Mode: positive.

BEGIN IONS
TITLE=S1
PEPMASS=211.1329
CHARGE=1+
71.0498 170 C4H7O+
111.0444 233 C6H7O2+
123.0806 999 C8H11O+ loss of C4H8O2
125.0965 158 C8H13O+ loss of C4H6O2
141.0908 61 C8H13O2+ loss of C4H6O
151.1119 140 C10H15O+ loss of C2H4O2
153.0910 840 C9H13O2+ loss of C3H6O
165.1270 121 C11H17O+ loss of CH2O2
193.1215 96
211.1328 915 C12H19O3+ precursor
END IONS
Composition C12H19O3+; not identified further. (p = 1.00). Observed at 7.9 min.

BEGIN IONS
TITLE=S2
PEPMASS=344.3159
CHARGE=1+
55.0548 88 C4H7+
57.0707 131 C4H9+
69.0341 113 C4H5O+
74.0970 999 C4H12N+
87.0446 81 C4H7O2+
148.9653 66
154.1792 61
220.1324 112
244.0027 127
302.0128 68
END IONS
Composition C20H42NO3+; not identified further. (p = 0.99). Observed at 11.2 min.
Candidates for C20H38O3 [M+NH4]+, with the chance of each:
  10% octadec-9-enyl 2-hydroxyacetate, CCCCCCCCC=CCCCCCCCCOC(=O)CO
  90% none of these

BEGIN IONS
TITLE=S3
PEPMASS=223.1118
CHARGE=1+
73.0475 14
105.0338 178 C7H5O+
117.0700 174 C9H9+
145.0648 999 C10H9O+ loss of C6H6
155.0606 39
190.0774 16
203.0854 14
205.1008 148 C16H13+ loss of H2O
209.0119 23
223.1116 221 C16H15O+ precursor
END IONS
C16H15O+; most likely C16H14O as [M+H]+. No structure assigned. (p = 0.95). Observed at 11.3 min.
Candidates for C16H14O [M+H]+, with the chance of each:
  9% 4-phenyl-3,4-dihydro-2H-naphthalen-1-one, O=C1CCC(c2ccccc2)c2ccccc21
  7% Dypnone, CC(=CC(=O)c1ccccc1)c1ccccc1
  84% none of these

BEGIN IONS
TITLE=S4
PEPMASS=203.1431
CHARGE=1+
69.0705 537 C5H9+
95.0496 275 C6H7O+
105.0703 212 C8H9+ loss of C6H10O
119.0857 372 C9H11+ loss of C5H8O
143.0859 250 C11H11+ loss of C3H8O
145.1010 264 C11H13+ loss of C3H6O
157.1013 437 C12H13+ loss of C2H6O
159.1169 349 C12H15+ loss of C2H4O
185.1329 317 C14H17+ loss of H2O
203.1432 999 C14H19O+ precursor
END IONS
Composition C14H19O+; not identified further. (p = 1.00). Observed at 11.3 min.

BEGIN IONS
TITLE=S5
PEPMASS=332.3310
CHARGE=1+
58.0658 379 C3H8N+
82.1127 15
91.0547 944 C7H7+
191.1843 15
240.2686 387 C16H34N+ loss of C7H8
285.8546 21
332.3310 999 C23H42N+ precursor
END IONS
Benzyl-dimethyl-tetradecylammonium, CCCCCCCCCCCCCC[N+](C)(C)Cc1ccccc1 or a close isomer (C23H42N, [M]+). (p = 0.97). Observed at 11.0 min.
Candidates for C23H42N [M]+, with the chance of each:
  97% Benzyl-dimethyl-tetradecylammonium, CCCCCCCCCCCCCC[N+](C)(C)Cc1ccccc1
  3% none of these

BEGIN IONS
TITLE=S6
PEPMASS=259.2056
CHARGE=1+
131.0858 215 C10H11+
133.1010 176 C10H13+
159.1169 260 C12H15+
171.1165 262 C13H15+ loss of C5H12O
175.1475 172
185.1324 156 C14H17+ loss of C4H10O
199.1488 157 C15H19+ loss of C3H8O
215.1789 185
241.1950 999 C18H25+ loss of H2O
259.2051 789 C18H27O+ precursor
END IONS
Composition C18H27O+; not identified further. (p = 1.00). Observed at 11.4 min.

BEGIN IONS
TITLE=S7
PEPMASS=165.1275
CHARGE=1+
55.0550 58 C4H7+
81.0704 56 C6H9+ loss of C5H8O
95.0496 999 C6H7O+ loss of C5H10
95.0857 62 C7H11+ loss of C4H6O
107.0858 105 C8H11+ loss of C3H6O
109.0652 255 C7H9O+ loss of C4H8
118.9633 81
141.9796 259
147.1165 121 C11H15+ loss of H2O
165.1274 833 C11H17O+ precursor
END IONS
Composition C11H17O+; not identified further. (p = 1.00). Observed at 8.0 min.

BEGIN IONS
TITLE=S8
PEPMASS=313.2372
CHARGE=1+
57.0342 320 C3H5O+
57.0706 999 C4H9+
67.0548 292 C5H7+
69.0705 272 C5H9+
71.0861 683 C5H11+
81.0704 515 C6H9+
83.0860 309 C6H11+
85.1017 417 C6H13+
95.0861 542 C7H11+
109.1015 257 C8H13+
END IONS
Composition C18H33O4+; not identified further. (p = 0.95). Observed at 11.3 min.

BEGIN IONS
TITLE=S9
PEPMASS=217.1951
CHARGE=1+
91.0546 231 C7H7+
95.0859 224 C7H11+
105.0703 260 C8H9+
119.0859 381 C9H11+ loss of C7H14
121.1014 232 C9H13+ loss of C7H12
133.1012 516 C10H13+ loss of C6H12
135.1168 268 C10H15+ loss of C6H10
147.1167 453 C11H15+ loss of C5H10
161.1323 335 C12H17+ loss of C4H8
217.1952 999 C16H25+ precursor
END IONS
Composition C16H25+; not identified further. (p = 1.00). Observed at 11.4 min.

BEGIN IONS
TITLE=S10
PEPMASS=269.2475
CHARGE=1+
57.0706 617 C4H9+
67.0549 444 C5H7+
69.0706 542 C5H9+
71.0862 511 C5H11+
81.0705 699 C6H9+
83.0862 654 C6H11+
85.1018 443 C6H13+
95.0860 999 C7H11+
109.1015 450 C8H13+
121.1013 588 C9H13+
END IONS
Composition C17H33O2+; not identified further. (p = 1.00). Observed at 11.4 min.

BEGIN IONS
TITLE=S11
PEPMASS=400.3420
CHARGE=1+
57.0705 126 C4H9+
74.0971 999 C4H12N+
224.2593 77
248.7902 63
311.2950 146 C20H39O2+ loss of C3H7NO2
END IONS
Composition C23H46NO4+; not identified further. (p = 0.99). Observed at 11.5 min.

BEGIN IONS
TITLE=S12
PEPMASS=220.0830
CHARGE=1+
159.0668 59 C8H7N4+ loss of CH3NO2
164.0561 42 C6H6N5O+ from *c1cnc2[nH]c(N)nc(=O)c2n1
175.0616 90 C8H7N4O+ loss of CH3NO
177.0774 64 C8H9N4O+ loss of HNCO
178.0722 49 C7H8N5O+ loss of C2H2O
185.0454 80 C9H5N4O+ loss of H2O + NH3
192.0882 126 C8H10N5O+ loss of CO
196.9391 52
202.0721 226 C9H8N5O+ loss of H2O
220.0829 999 C9H10N5O2+ precursor
END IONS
Level 2: C9H9N5O2 | [M+H]+ | CCC(=O)c1cnc2[nH]c(N)nc(=O)c2n1. Observed at 3.7 min.

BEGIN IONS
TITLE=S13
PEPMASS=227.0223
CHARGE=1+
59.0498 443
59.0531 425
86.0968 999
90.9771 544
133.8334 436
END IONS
No annotation. Observed at 3.5 min.

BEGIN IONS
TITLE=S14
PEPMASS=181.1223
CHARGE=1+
81.0703 43 C6H9+
93.0704 78 C7H9+ loss of C4H8O2
95.0859 90 C7H11+ loss of C4H6O2
107.0859 197 C8H11+ loss of C3H6O2
121.1015 128 C9H13+ loss of C2H4O2
135.1169 331 C10H15+ loss of CH2O2
139.0754 73 C8H11O2+ loss of C3H6
145.1011 76 C11H13+ loss of 2 H2O
163.1117 266 C11H15O+ loss of H2O
181.1223 999 C11H17O2+ precursor
END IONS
C11H16O2, seen as [M+H]+. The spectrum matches Dihydroactinidiolide, CC1(C)CCCC2(C)OC(=O)C=C12 (MSI level 2). Observed at 9.0 min.

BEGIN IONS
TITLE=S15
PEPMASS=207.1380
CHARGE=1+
85.0653 221 C5H9O+
97.0653 278 C6H9O+
109.0651 999 C7H9O+ loss of C6H10O
111.0807 846 C7H11O+ loss of C6H8O
147.1170 510 C11H15+ loss of C2H4O2
149.0962 270 C10H13O+ loss of C3H6O
165.1273 288 C11H17O+ loss of C2H2O
171.1165 228 C13H15+ loss of 2 H2O
189.1275 511 C13H17O+ loss of H2O
207.1378 525 C13H19O2+ precursor
END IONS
Composition C13H19O2+; not identified further. (p = 1.00). Observed at 8.6 min.
Candidates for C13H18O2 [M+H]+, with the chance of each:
  6% 4-Oxo-b-ionone, CC(=O)C=CC1=C(C)C(=O)CCC1(C)C
  4% CC1=CCC2(O1)C(C)=CC(=O)CC2(C)C
  4% 3,5,5-trimethyl-4-[(E)-3-oxobut-1-enyl]cyclohex-3-en-1-one, CC(=O)C=CC1=C(C)CC(=O)CC1(C)C
  86% none of these

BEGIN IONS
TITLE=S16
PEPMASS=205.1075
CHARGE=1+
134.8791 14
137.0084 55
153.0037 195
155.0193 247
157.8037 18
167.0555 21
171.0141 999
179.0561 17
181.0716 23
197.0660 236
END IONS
Not annotated. Observed at 10.0 min.

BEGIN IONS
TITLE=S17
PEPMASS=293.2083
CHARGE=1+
67.0550 331 C5H7+
69.0705 132 C5H9+
81.0705 514 C6H9+
93.0703 109 C7H9+
95.0859 400 C7H11+
109.1013 200 C8H13+
149.0227 142
149.1318 96
160.1331 167
293.2089 999 C16H30NaO3+ precursor
END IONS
Composition C16H30NaO3+; not identified further. This ion alone may not settle the call. (p = 0.96). Observed at 11.1 min.

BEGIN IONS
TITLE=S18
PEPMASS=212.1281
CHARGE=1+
69.0340 96 C4H5O+
81.0704 103 C6H9+
86.0606 999 C4H8NO+
96.0447 100 C5H6NO+
98.0604 142 C5H8NO+
114.0553 568 C5H8NO2+ loss of C6H10O
142.0501 438 C6H8NO3+ loss of C5H10
166.1228 585 C10H16NO+ loss of CH2O2
190.9849 117
212.1270 111 C11H18NO3+ precursor
END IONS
Composition C11H18NO3+; not identified further. Likely class: Carboxylic acids and derivatives. (p = 0.97). Observed at 4.0 min.

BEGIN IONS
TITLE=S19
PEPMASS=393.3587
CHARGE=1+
72.0814 365 C4H10N+
81.0703 86 C6H9+
95.0859 86 C7H11+
97.0767 57 C5H9N2+
114.1027 430 C5H12N3+
115.0863 67 C5H11N2O+
333.3270 181 C22H41N2+ loss of CH4N2O
334.3106 352 C22H40NO+ loss of CH5N3
376.3328 262 C23H42N3O+ loss of NH3
393.3583 999 C23H45N4O+ precursor
END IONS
C23H45N4O+; most likely C23H44N4O as [M+H]+. No structure assigned. (p = 0.91). Observed at 10.5 min.

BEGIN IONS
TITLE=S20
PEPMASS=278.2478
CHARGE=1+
67.0549 758 C5H7+
81.0705 917 C6H9+
93.0704 338 C7H9+
95.0859 999 C7H11+
107.0859 267 C8H11+
109.1016 473 C8H13+
123.1171 273 C9H15+
135.1172 295 C10H15+
243.2106 249 C18H27+ loss of H2O + NH3
261.2213 339 C18H29O+ loss of NH3
END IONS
Composition C18H32NO+; not identified further. Likely class: Fatty Acyls. (p = 0.98). Observed at 11.1 min.

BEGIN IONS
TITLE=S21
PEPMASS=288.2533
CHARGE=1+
57.0706 55 C4H9+
70.0658 134 C4H8N+
71.0862 31 C5H11+
85.1017 22 C6H13+
88.0762 707 C4H10NO+
95.0861 26 C7H11+
106.0867 999 C4H12NO2+
227.2006 227 C14H27O2+ loss of C2H7NO
270.2428 34 C16H32NO2+ loss of H2O
288.2536 47 C16H34NO3+ precursor
END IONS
[M+H]+, C16H33NO3, CCCCCCCCCCCC(=O)N(CCO)CCO, Lauryl diethanolamide [level 2] The spectrum does not place double bonds or branches. (Lipids and lipid-like molecules > Fatty Acyls). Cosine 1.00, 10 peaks. Observed at 10.9 min.

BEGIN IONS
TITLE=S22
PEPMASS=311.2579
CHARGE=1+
67.0549 601 C5H7+
69.0705 589 C5H9+
71.0862 987 C5H11+
81.0705 999 C6H9+
83.0860 470 C6H11+
85.1017 434 C6H13+
95.0860 754 C7H11+
99.0809 717 C6H11O+
113.0966 452 C7H13O+
121.1014 395 C9H13+
END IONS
Composition C19H35O3+; not identified further. (p = 1.00). Observed at 10.9 min.

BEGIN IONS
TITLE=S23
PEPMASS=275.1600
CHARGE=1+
84.0450 378 C4H6NO+
86.0606 38 C4H8NO+
100.1125 999 C6H14N+
130.0500 119 C5H8NO3+
142.0500 33 C6H8NO3+
146.1176 354 C7H16NO2+
166.1228 24 C10H16NO+
212.1282 108 C11H18NO3+ loss of CH5NO2
258.1337 80 C12H20NO5+ loss of NH3
275.1602 30 C12H23N2O5+ precursor
END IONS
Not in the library, but it fragments like gamma-Glutamylleucine (CC(C)CC(NC(=O)CCC(N)C(=O)O)C(=O)O) offset by +14.0157 = +CH2. Ion C12H23N2O5+, neutral C12H22N2O5. Suggests one more CH2 (methylated form or homolog). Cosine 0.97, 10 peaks. Observed at 4.0 min.

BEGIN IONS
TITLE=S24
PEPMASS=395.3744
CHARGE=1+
69.0705 60 C5H9+
72.0815 407 C4H10N+
81.0702 64 C6H9+
95.0857 72 C7H11+
97.0765 89 C5H9N2+
114.1029 476 C5H12N3+
335.3413 161
336.3256 539
378.3470 209
395.3741 999 C23H47N4O+ precursor
END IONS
C23H47N4O+; most likely C23H46N4O as [M+H]+. No structure assigned. Likely class: Fatty Acyls. (p = 0.96). Observed at 10.8 min.

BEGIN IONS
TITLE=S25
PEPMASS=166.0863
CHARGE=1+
81.0577 28
82.0657 447 C5H8N+ loss of C4H4O2
110.0968 245 C7H12N+ loss of C2O2
115.9645 29
118.0865 131
120.0810 43 C8H10N+ loss of CH2O2
138.0917 37 C8H12NO+ loss of CO
142.9666 48
150.0547 28 C8H8NO2+ loss of CH4
166.0864 999 C9H12NO2+ precursor
END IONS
Composition C9H12NO2+; not identified further. (p = 1.00). Observed at 7.6 min.

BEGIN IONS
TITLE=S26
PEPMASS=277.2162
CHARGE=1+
67.0549 501 C5H7+
79.0548 581 C6H7+
81.0704 626 C6H9+
93.0704 999 C7H9+
95.0860 497 C7H11+
107.0859 568 C8H11+
109.1015 375 C8H13+
121.1014 758 C9H13+
135.1169 701 C10H15+
277.2158 549 C18H29O2+ precursor
END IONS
Composition C18H29O2+; not identified further. (p = 1.00). Observed at 11.4 min.

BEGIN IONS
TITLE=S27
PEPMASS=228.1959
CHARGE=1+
55.0550 245 C4H7+
60.0451 138 C2H6NO+
67.0548 380 C5H7+
69.0705 179 C5H9+
81.0705 469 C6H9+
83.0861 461 C6H11+
95.0860 999 C7H11+
97.1016 220 C7H13+
109.1015 631 C8H13+
175.1483 377 C13H19+ loss of 2 H2O + NH3
END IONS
Composition C13H26NO2+; not identified further. (p = 1.00). Observed at 9.3 min.

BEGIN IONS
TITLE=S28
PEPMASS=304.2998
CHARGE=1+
58.0659 376 C3H8N+
62.0129 21
85.0177 26
91.0547 959 C7H7+
92.9145 21
115.8507 20
212.2371 410 C14H30N+ loss of C7H8
212.2591 26
304.2997 999 C21H38N+ precursor
END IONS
Benzododecinium, CCCCCCCCCCCC[N+](C)(C)Cc1ccccc1 or a close isomer (C21H38N, [M]+). (p = 0.97). Observed at 10.4 min.
Candidates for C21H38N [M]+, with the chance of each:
  97% Benzododecinium, CCCCCCCCCCCC[N+](C)(C)Cc1ccccc1
  3% none of these

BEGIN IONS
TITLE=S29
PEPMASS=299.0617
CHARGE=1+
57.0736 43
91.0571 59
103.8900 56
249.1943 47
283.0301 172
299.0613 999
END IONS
Unknown. Observed at 4.1 min.

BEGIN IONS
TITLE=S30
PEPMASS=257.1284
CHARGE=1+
200.0937 247
201.1389 167 C13H17N2+ loss of C2O2
212.1072 329 C14H14NO+ loss of CH3NO
214.1076 166
228.0888 569
229.0971 438 C13H13N2O2+ loss of C2H4
229.1335 999 C14H17N2O+ loss of CO
241.0975 166 C14H13N2O2+ loss of CH4
242.1049 859 C14H14N2O2+•
257.1284 972 C15H17N2O2+ precursor
END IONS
Composition C15H17N2O2+; not identified further. May be an in-source fragment. (p = 1.00). Observed at 8.3 min.

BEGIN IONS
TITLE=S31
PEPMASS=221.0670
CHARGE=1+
73.0474 250
91.0579 363
105.0451 87 C6H5N2+
132.0557 234 C7H6N3+ loss of C2H3NO3
160.0506 591 C8H6N3O+ loss of CH3NO2
165.0408 129 C6H5N4O2+ from *c1cnc2[nH]c(=O)[nH]c(=O)c2n1
185.0460 53 C9H5N4O+ loss of 2 H2O
186.0298 363
203.0564 999 C9H7N4O2+ loss of H2O
221.0666 884 C9H9N4O3+ precursor
END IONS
[M+H]+ of 6-propionylpteridine-2,4(1H,3H)-dione (C9H8N4O3); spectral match. CCC(=O)c1cnc2[nH]c(=O)[nH]c(=O)c2n1. Observed at 3.8 min.

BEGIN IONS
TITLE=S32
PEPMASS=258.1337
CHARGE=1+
55.0549 182 C4H7+
69.0705 139 C5H9+
73.0290 143 C3H5O2+
83.0861 358 C6H11+
100.1123 300 C6H14N+
130.0502 390 C5H8NO3+
142.0499 437 C6H8NO3+
183.1014 492 C10H15O3+ loss of C2H5NO2
212.1281 999 C11H18NO3+ loss of CH2O2
258.1334 563 C12H20NO5+ precursor
END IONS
Composition C12H20NO5+; not identified further. Likely class: Carboxylic acids and derivatives. (p = 0.99). Observed at 4.0 min.

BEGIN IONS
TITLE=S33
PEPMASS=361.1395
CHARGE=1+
199.1225 117 C13H15N2+
200.0943 106 C12H12N2O+•
227.1175 166 C14H15N2O+
241.0967 80
255.1127 426 C15H15N2O2+
273.1232 999 C15H17N2O3+ loss of C3H4O3
283.1073 338
301.1180 526
343.1274 73
361.1389 119 C18H21N2O6+ precursor
END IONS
C18H21N2O6+; most likely C18H20N2O6 as [M+H]+. No structure assigned. (p = 0.96). Observed at 6.4 min.
Candidates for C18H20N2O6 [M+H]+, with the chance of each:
  9% CC1=C(CCC(=O)O)C(=Cc2[nH]c(C=O)c(C)c2CCC(=O)O)NC1=O (in silico)
  3% Cc1c(-c2[nH]c(C=O)c(CCC(=O)O)c2C)[nH]c(C=O)c1CCC(=O)O (in silico)
  3% Cc1c(C=O)[nH]c(-c2[nH]c(C=O)c(C)c2CCC(=O)O)c1CCC(=O)O (in silico)
  85% none of these

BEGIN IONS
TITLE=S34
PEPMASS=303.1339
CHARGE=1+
212.1070 69 C14H14NO+ loss of C2H5NO3
214.1229 44 C14H16NO+ loss of C2H3NO3
215.0817 98 C12H11N2O2+ loss of C4H8O2
228.0891 56
229.0963 75
229.1337 211 C14H17N2O+ loss of C2H2O3
243.1126 385 C14H15N2O2+ loss of C2H4O2
257.1283 999 C15H17N2O2+ loss of CH2O2
285.1234 907 C16H17N2O3+ loss of H2O
303.1342 54 C16H19N2O4+ precursor
END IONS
C16H19N2O4+; most likely C16H18N2O4 as [M+H]+. No structure assigned. (p = 0.97). Observed at 6.9 min.
Candidates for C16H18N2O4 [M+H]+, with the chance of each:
  22% C=CC1=C(C)C(=CC2=C(C)C(CCC(=O)O)C(=O)N2)NC1=O
  22% C=CC1=C(C)C(=O)NC1=CC1=C(C)C(CCC(=O)O)C(=O)N1
  56% none of these

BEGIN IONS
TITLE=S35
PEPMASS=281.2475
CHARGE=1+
55.0548 386 C4H7+
57.0706 979 C4H9+
67.0549 518 C5H7+
69.0705 999 C5H9+
81.0704 615 C6H9+
83.0862 669 C6H11+
85.1017 296 C6H13+
95.0860 674 C7H11+
97.1016 494 C7H13+
109.1016 385 C8H13+
END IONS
Composition C18H33O2+; not identified further. Likely class: Fatty Acyls. (p = 1.00). Observed at 11.2 min.

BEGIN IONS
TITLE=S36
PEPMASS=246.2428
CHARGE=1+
57.0705 40 C4H9+
70.0657 55
88.0762 110
102.0918 35
106.0863 104
113.9248 16
169.1756 17
224.2194 21
228.2322 75 C14H30NO+ loss of H2O
246.2426 999 C14H32NO2+ precursor
END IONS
Composition C14H32NO2+; not identified further. (p = 1.00). Observed at 7.2 min.

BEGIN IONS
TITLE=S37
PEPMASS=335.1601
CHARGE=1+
212.1077 29
214.1230 27
224.2175 26
229.1335 121 C14H17N2O+
243.1125 61 C14H15N2O2+ loss of C3H8O3
257.1284 999 C15H17N2O2+ loss of C2H6O3
259.1431 32
285.1234 316 C16H17N2O3+ loss of CH6O2
290.1211 23
303.1335 206
END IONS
C17H23N2O5+; most likely C17H22N2O5 as [M+H]+. No structure assigned. (p = 0.92). Observed at 6.8 min.

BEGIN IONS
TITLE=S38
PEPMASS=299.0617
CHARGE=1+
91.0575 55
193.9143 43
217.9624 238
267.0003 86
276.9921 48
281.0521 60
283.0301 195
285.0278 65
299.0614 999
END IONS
Not annotated. Observed at 3.3 min.

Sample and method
Organism or sample type: Phormidium molle SAG 26.99
Instrument: Q Exactive HF
Material: cell pellet
Method: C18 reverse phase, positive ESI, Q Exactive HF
Extract: methanol-water (4:1)
Data set: Native metabolomics cyanobacteria protease screen
Tags: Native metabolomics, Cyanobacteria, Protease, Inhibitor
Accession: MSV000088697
